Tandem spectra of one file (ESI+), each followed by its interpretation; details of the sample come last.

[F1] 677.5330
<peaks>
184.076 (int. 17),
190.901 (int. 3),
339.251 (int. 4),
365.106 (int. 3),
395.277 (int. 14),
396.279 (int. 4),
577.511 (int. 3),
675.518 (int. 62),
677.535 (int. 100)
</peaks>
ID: Unassigned. Eluted at 10.7 min.

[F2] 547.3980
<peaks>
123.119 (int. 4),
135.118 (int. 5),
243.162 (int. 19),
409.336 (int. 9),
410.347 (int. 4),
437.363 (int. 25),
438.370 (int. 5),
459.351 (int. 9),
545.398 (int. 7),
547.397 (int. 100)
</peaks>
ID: Unknown. Eluted at 10.9 min.

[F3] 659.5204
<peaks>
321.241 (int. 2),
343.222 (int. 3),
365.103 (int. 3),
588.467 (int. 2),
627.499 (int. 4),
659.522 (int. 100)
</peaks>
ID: No confident match or formula. Eluted at 11.5 min.

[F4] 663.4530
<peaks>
439.203 (int. 37) (C26H32O4P+),
440.210 (int. 8),
495.267 (int. 100) (C30H40O4P+),
496.266 (int. 37),
551.331 (int. 73) (C34H48O4P+),
552.332 (int. 32),
577.443 (int. 9),
607.394 (int. 48) (C38H56O4P+ loss of C4H8),
608.392 (int. 15),
663.454 (int. 17) (C42H64O4P+ (precursor))
</peaks>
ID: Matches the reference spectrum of Tris(2,4-di-tert-butylphenyl)phosphate. Formula C42H63O4P, ion [M+H]+, structure C(C)(C)(C)c1ccc(OP(=O)(Oc2ccc(C(C)(C)C)cc2C(C)(C)C)Oc2ccc(C(C)(C)C)cc2C(C)(C)C)c(C(C)(C)C)c1. Class: Organic acids and derivatives / Organic phosphoric acids and derivatives. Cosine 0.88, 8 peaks. Eluted at 11.8 min.

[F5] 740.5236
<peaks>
263.239 (int. 9) (C18H31O+),
306.279 (int. 4) (C20H36NO+),
337.273 (int. 5),
365.104 (int. 4),
599.505 (int. 100) (C39H67O4+),
600.507 (int. 48),
601.509 (int. 11),
603.533 (int. 5)
</peaks>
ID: [M+H]+ of PE 36:4, C41H74NO8P (rule-based lipid annotation). Eluted at 13.1 min.

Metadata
Source given for the study: food fermentation metagenome
MS platform: maXis
Preparation in this study: Standard ethanol extraction of foods; C18 reversed-phase UHPLC on Bruker maXis Impact QTOF, positive polarity data-dependent MS/MS.
Material: complex
Food item: belgium chocolate pudding
Extract: ethanol
Method: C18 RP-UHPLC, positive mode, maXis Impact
Title: GFOP - Food - Plate6 chocolate tea egg
MassIVE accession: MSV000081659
